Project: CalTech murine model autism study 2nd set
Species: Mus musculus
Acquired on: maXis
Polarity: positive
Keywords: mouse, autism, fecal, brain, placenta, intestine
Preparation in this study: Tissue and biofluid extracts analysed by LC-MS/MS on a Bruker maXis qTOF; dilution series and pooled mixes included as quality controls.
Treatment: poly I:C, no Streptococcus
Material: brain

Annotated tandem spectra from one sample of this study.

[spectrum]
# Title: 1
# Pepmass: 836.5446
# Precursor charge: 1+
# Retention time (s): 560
81.0715 (3)
93.0691 (3)
117.0714 (3)
128.0611 (2)
160.1217 (3)
184.0723 (37)
267.2696 (4) [C18H35O+]
283.9976 (9) [C10H7NO7P+]
284.9955 (3)
309.2256 (2)
341.2989 (8)
354.2978 (8)
385.2779 (5)
398.2748 (3)
577.5344 (3)
649.5184 (4)
651.4527 (7)
651.5356 (100)
651.6134 (3)
652.5367 (45)
653.5403 (20)
654.5533 (8)
655.5771 (3)
807.9931 (4)
833.5330 (2)
834.5167 (3)
834.6061 (8)
836.5474 (31) [C46H79NO10P+ precursor]
Annotation: Lipid: PS 40:6 (C46H78NO10P, [M+H]+). Only the total of carbons and double bonds is known.

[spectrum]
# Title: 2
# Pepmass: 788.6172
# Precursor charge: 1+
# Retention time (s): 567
125.0005 (2)
146.9841 (2)
184.0741 (100) [C5H15NO4P+]
185.0767 (5)
186.0798 (2)
603.5347 (3)
605.5502 (6) [C39H73O4+]
606.5532 (3)
784.5827 (5)
785.5898 (6)
786.5026 (1)
786.6005 (14)
788.6174 (47) [C44H87NO8P+ precursor]
Annotation: Level 3: PC 36:1 | C44H86NO8P | [M+H]+.

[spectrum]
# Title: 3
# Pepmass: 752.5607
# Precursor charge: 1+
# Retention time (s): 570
93.0695 (7) [C7H9+]
107.0850 (10) [C8H11+]
119.0836 (8)
131.0883 (7)
133.1012 (7) [C10H13+]
146.9830 (21)
151.1525 (7)
184.0737 (60) [C5H15NO4P+]
203.1783 (14)
294.3146 (7) [C20H40N+]
307.3017 (9) [C21H39O+]
308.2992 (8)
330.2790 (8) [C22H36NO+]
361.2752 (100) [C23H37O3+]
362.2803 (17)
389.3049 (12) [C25H41O3+]
392.2954 (47)
393.2932 (8)
484.2730 (9)
570.5203 (24)
571.5332 (11)
611.5409 (21) [C41H71O3+]
612.5410 (18) [C40H70NO3+]
694.4756 (11)
694.5207 (25) [C40H73NO6P+ (C3H6O lost)]
695.5146 (7)
749.5836 (7)
752.5574 (73) [C43H79NO7P+ precursor]
Annotation: Composition C43H79NO7P+; not identified further. Class: Glycerophospholipids. Estimated probability 0.98.

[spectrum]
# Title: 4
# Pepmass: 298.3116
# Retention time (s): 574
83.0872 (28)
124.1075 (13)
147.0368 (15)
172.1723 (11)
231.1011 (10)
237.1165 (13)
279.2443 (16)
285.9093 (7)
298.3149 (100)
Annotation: Unknown.

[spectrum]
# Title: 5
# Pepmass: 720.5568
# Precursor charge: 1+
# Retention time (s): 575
81.0701 (2)
86.0951 (3)
87.0465 (2)
97.1046 (2)
104.1068 (2)
125.0008 (4)
133.0845 (1)
135.1164 (2)
184.0742 (100) [C5H15NO4P+]
185.0528 (2)
185.0790 (5)
186.0820 (3)
199.2023 (2)
239.2485 (2)
283.2818 (2)
308.2984 (2)
313.2853 (2)
324.8964 (1)
388.9090 (1)
463.3192 (1)
478.3673 (2)
534.3334 (2)
574.3447 (2)
577.5151 (13)
578.5247 (6)
632.2095 (1)
718.5706 (6)
720.5519 (25) [C39H79NO8P+ precursor]
Annotation: Fragments are those of a phosphatidylcholine. Mass fits PC 31:0, C39H78NO8P, as [M+H]+.

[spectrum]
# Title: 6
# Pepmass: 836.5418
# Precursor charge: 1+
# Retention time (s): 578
85.1016 (2)
91.0537 (3)
93.0691 (2)
117.0701 (2)
129.0693 (3)
131.0859 (4) [C10H11+]
143.0871 (2)
147.1171 (2)
157.1006 (2)
173.1345 (2)
184.0749 (11)
185.1340 (2)
201.1658 (2)
267.2711 (3)
341.3067 (9) [C21H41O3+]
354.3009 (3)
355.2993 (2)
385.2745 (6)
386.2811 (2)
398.2678 (4)
651.5349 (100)
652.5389 (46)
653.5433 (13)
654.5557 (3)
695.5015 (22) [C40H72O7P+]
696.5070 (10)
834.6117 (3)
836.5394 (46) [C46H79NO10P+ precursor]
Annotation: Level 3: PS 40:6 | C46H78NO10P | [M+H]+.

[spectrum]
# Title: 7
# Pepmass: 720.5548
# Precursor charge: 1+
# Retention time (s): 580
81.0314 (1)
87.0431 (2)
90.0928 (1)
123.1227 (1)
125.0004 (2)
184.0315 (3)
184.0745 (100) [C5H15NO4P+]
185.0769 (4)
291.2213 (1)
495.2872 (1)
572.8444 (1)
577.5244 (9) [C37H69O4+]
578.5301 (6) [C33H73NO4P+]
662.6802 (1)
702.9548 (2)
718.4911 (3)
718.5717 (8)
720.5546 (28) [C39H79NO8P+ precursor]
Annotation: phosphatidylcholine; PC 31:0; C39H78NO8P; [M+H]+.

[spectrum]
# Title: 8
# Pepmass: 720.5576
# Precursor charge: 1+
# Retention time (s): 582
86.0987 (2)
124.9999 (3)
133.1790 (1)
184.0368 (1)
184.0736 (100) [C5H15NO4P+]
185.0724 (1)
186.0818 (1)
247.2431 (2)
367.4031 (1)
577.5157 (6)
578.5185 (1)
707.8258 (1)
717.0690 (1)
718.5666 (7)
718.9969 (1)
720.5569 (28) [C39H79NO8P+ precursor]
Annotation: phosphatidylcholine; PC 31:0; C39H78NO8P; [M+H]+. Sum composition; the individual chains are not resolved.

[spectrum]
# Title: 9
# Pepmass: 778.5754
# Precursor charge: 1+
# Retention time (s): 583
124.9994 (3)
146.9827 (3)
184.0740 (100) [C5H15NO4P+]
185.0765 (6)
204.0863 (3)
265.2633 (5)
273.1928 (3)
361.2632 (3)
366.1450 (4)
385.2758 (12)
389.3069 (4)
392.2996 (3)
548.5352 (3)
549.5457 (3)
550.5507 (3)
599.4988 (4)
633.5839 (3)
635.5339 (3)
637.5528 (23)
638.5591 (11)
639.5597 (3)
693.9910 (5)
736.0410 (4)
758.5690 (5)
774.5515 (5)
775.5627 (5)
776.5684 (31)
778.5773 (29) [C45H81NO7P+ precursor]
Annotation: Composition C45H81NO7P+; not identified further. Class: Glycerophospholipids. Estimated probability 0.96.

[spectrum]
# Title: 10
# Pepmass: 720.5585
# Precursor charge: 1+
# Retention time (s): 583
86.0947 (3)
105.1090 (1)
124.9974 (4)
183.8718 (1)
184.0390 (1)
184.0740 (100) [C5H15NO4P+]
185.0788 (6)
206.1326 (2)
226.0835 (1)
279.2705 (1)
313.2884 (1)
537.4892 (1)
542.3511 (1)
549.4872 (2)
577.4578 (1)
577.5135 (7)
578.5129 (6)
644.3709 (1)
698.7850 (2)
706.5497 (1)
717.3687 (1)
717.5242 (3)
717.9874 (1)
718.5670 (6)
720.5605 (21) [C39H79NO8P+ precursor]
Annotation: Fragments are those of a phosphatidylcholine. Mass fits PC 31:0, C39H78NO8P, as [M+H]+.

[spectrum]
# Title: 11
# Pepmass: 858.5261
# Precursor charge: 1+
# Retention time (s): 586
110.0251 (7) [C5H4NO2+]
184.0764 (33) [C12H10NO+]
192.1535 (8)
207.9735 (18)
207.9997 (81)
247.9111 (10)
264.2640 (21)
266.2859 (7) [C18H36N+]
283.8840 (8)
284.0000 (8)
305.9823 (23)
520.5140 (10) [C34H66NO2+]
534.2658 (9) [C28H41NO7P+]
551.3331 (9)
577.5220 (12) [C37H69O4+]
651.5247 (22)
652.5473 (8)
673.5201 (38)
674.5287 (10) [C41H73NO4P+]
753.5763 (8)
771.4830 (14)
772.4879 (10)
854.5261 (10)
855.5010 (15)
856.4327 (8)
856.5319 (10)
856.5772 (19)
858.5215 (100)
Annotation: Lipid: PS 42:9 (C48H76NO10P, [M+H]+).

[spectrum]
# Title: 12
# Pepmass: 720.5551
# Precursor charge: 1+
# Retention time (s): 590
86.0981 (2)
88.0493 (1)
184.0741 (100) [C5H15NO4P+]
185.0792 (6)
186.0793 (1)
204.1963 (1)
229.2238 (1)
239.2468 (2)
282.2849 (1)
313.2775 (1)
513.3073 (1)
577.5283 (3)
578.5270 (3)
718.5632 (6)
720.5585 (25) [C39H79NO8P+ precursor]
Annotation: [M+H]+ of PC 31:0, C39H78NO8P (rule-based lipid annotation).

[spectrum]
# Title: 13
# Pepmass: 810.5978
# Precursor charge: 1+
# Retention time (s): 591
86.0945 (3)
98.9850 (4)
119.0826 (5)
125.0006 (7)
146.9825 (21) [C2H5NaO4P+]
184.0113 (3)
184.0750 (100)
185.0816 (7) [C9H13O4+]
208.0007 (4)
213.1678 (3)
264.2679 (3)
385.2642 (4)
467.2488 (3)
605.5602 (4)
627.4799 (4)
627.5339 (12)
628.5360 (7)
629.5430 (6)
671.5011 (19)
672.5060 (7)
749.5093 (4)
751.5303 (16) [C41H77NaO8P+ (C3H9N lost)]
752.5365 (4)
790.5311 (3)
806.5660 (7)
807.5703 (12)
808.5891 (13)
810.6011 (50) [C44H86NNaO8P+ precursor]
Annotation: Composition C44H86NNaO8P+; not identified further. Class: Glycerophospholipids. This ion alone may not settle the call. Estimated probability 0.94.

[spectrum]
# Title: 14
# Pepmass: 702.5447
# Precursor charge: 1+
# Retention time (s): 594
87.0396 (5)
121.1000 (4)
125.0962 (4)
135.1187 (11) [C10H15+]
184.0723 (6)
265.2504 (9)
266.2831 (11)
279.2694 (12) [C19H35O+]
282.2802 (5) [C18H36NO+]
284.2968 (5) [C18H38NO+]
308.2974 (7) [C20H38NO+]
313.2755 (36) [C19H37O3+]
314.2768 (11)
339.2220 (4)
339.2901 (100) [C21H39O3+]
340.2505 (4) [C19H34NO4+]
340.2919 (29)
349.2711 (4)
364.2224 (5)
364.2592 (27)
390.2733 (8)
462.2879 (6)
561.5264 (32) [C37H69O3+]
562.5274 (20)
698.4597 (4)
698.9540 (8)
699.4631 (6)
702.5475 (59) [C39H77NO7P+ precursor]
Annotation: Composition C39H77NO7P+; not identified further. Class: Glycerophospholipids. Estimated probability 0.96.

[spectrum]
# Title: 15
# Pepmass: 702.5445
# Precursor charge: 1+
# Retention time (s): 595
87.0427 (5)
95.0907 (5)
109.1016 (6) [C8H13+]
121.0949 (3)
155.0091 (6)
184.0719 (5)
223.0654 (6)
265.2533 (6) [C18H33O+]
266.2846 (5) [C18H36N+]
267.2909 (4)
279.2687 (14) [C19H35O+]
282.2792 (3)
308.2969 (6) [C20H38NO+]
313.2351 (3)
313.2760 (34) [C19H37O3+]
339.2901 (100) [C21H39O3+]
340.2932 (22)
364.2600 (26) [C18H39NO4P+]
365.2669 (11)
390.2762 (14) [C20H41NO4P+]
462.2996 (5) [C23H45NO6P+]
561.5239 (22) [C37H69O3+]
562.5211 (9) [C36H68NO3+]
563.5251 (3)
698.9620 (5)
699.4387 (3)
699.9691 (4)
702.5428 (71) [C39H77NO7P+ precursor]
Annotation: Composition C39H77NO7P+; not identified further. Class: Glycerophospholipids. Estimated probability 0.98.

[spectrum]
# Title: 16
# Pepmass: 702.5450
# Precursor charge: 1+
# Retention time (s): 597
184.0727 (5)
223.0668 (6)
225.0473 (6)
265.2583 (6)
266.2842 (7) [C18H36N+]
279.2686 (9) [C19H35O+]
285.0132 (5)
299.0632 (10)
308.2944 (6) [C20H38NO+]
313.2734 (35) [C19H37O3+]
314.2797 (7)
339.2914 (100) [C21H39O3+]
340.2945 (23)
355.0700 (11)
359.0280 (5)
364.2625 (30)
365.2681 (9)
371.1059 (9)
372.1044 (6)
390.2774 (11) [C20H41NO4P+]
429.0926 (7)
445.1187 (6)
462.3035 (10) [C23H45NO6P+]
561.5267 (28) [C37H69O3+]
562.5252 (11)
698.9558 (7)
699.4526 (5)
702.5468 (71) [C39H77NO7P+ precursor]
Annotation: Composition C39H77NO7P+; not identified further. Class: Glycerophospholipids. Estimated probability 0.98.

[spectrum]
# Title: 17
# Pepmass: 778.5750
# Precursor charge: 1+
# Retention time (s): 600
86.0967 (4)
124.9999 (7) [C2H6O4P+]
126.0559 (6) [C6H8NO2+]
184.0738 (100) [C5H15NO4P+]
185.0775 (4)
204.0878 (7)
264.2658 (5)
265.2718 (5)
274.0923 (4)
292.1060 (7)
366.1375 (11)
367.1455 (6) [C22H24O3P+]
385.2742 (5)
387.2875 (8)
392.2913 (12) [C20H43NO4P+]
548.5317 (6)
549.5400 (3)
591.5282 (11)
637.5545 (17)
638.5594 (7)
639.5623 (12)
641.5793 (4)
693.9974 (4)
723.4831 (5)
774.5508 (11)
775.5479 (7)
776.4869 (4)
776.5550 (15)
Annotation: Tentative composition C45H81NO7P+. Class: Glycerophospholipids. Estimated probability 0.75.

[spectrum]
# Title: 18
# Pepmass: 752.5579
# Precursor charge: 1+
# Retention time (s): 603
125.0074 (8)
131.0865 (12) [C10H11+]
163.1499 (8) [C12H19+]
184.0748 (60) [C5H15NO4P+]
203.1839 (8)
269.2228 (11)
294.3174 (9) [C20H40N+]
305.2865 (7) [C21H37O+]
307.3029 (8) [C21H39O+]
312.3315 (8)
330.2859 (9)
361.2765 (100) [C23H37O3+]
362.2798 (14)
367.3216 (29) [C23H43O3+]
368.3224 (10)
392.2943 (41)
570.5286 (8) [C38H68NO2+]
571.5156 (7)
589.5562 (9) [C39H73O3+]
611.5458 (22) [C41H71O3+]
612.5475 (13) [C37H75NO3P+]
613.5565 (14) [C41H73O3+]
614.5650 (8)
694.5105 (11)
696.5214 (8)
749.5897 (8)
750.5334 (26)
752.5618 (96) [C43H79NO7P+ precursor]
Annotation: Composition C43H79NO7P+; not identified further. Class: Glycerophospholipids. Estimated probability 0.97.

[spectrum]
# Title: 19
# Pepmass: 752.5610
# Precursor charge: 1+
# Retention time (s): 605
91.0535 (6) [C7H7+]
95.0872 (8)
109.1031 (8)
146.9884 (6)
184.0745 (42) [C5H15NO4P+]
185.0758 (12)
294.3161 (20) [C20H40N+]
307.2967 (6)
330.2797 (7) [C22H36NO+]
361.2756 (70) [C23H37O3+]
362.2781 (14)
367.3228 (21) [C23H43O3+]
389.3050 (6) [C25H41O3+]
392.2923 (45) [C20H43NO4P+]
466.3266 (12)
484.2805 (10)
570.5244 (22)
571.5231 (6)
609.5228 (7)
611.5337 (9)
613.5443 (8)
614.5582 (10)
615.5721 (17) [C41H75O3+]
694.5117 (11)
695.5421 (8) [C41H76O6P+ (C2H3NO lost)]
750.5466 (17)
750.6373 (6)
752.5582 (100) [C43H79NO7P+ precursor]
Annotation: Composition C43H79NO7P+; not identified further. Class: Glycerophospholipids. Estimated probability 0.97.

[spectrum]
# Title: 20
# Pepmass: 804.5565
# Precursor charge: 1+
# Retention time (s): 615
125.0012 (3)
146.9826 (1)
184.0742 (100) [C5H15NO4P+]
185.0789 (5)
186.0771 (2)
202.9864 (1)
204.0692 (1)
264.2645 (1)
278.9997 (1)
372.9756 (1)
478.3347 (2)
506.3446 (1)
620.6255 (1)
622.4915 (1)
623.4951 (1)
751.5236 (1)
800.5743 (1)
801.5485 (1)
801.8961 (2)
802.9112 (1)
804.5543 (29) [C46H79NO8P+ precursor]
Annotation: phosphatidylcholine; PC 38:7; C46H78NO8P; [M+H]+.
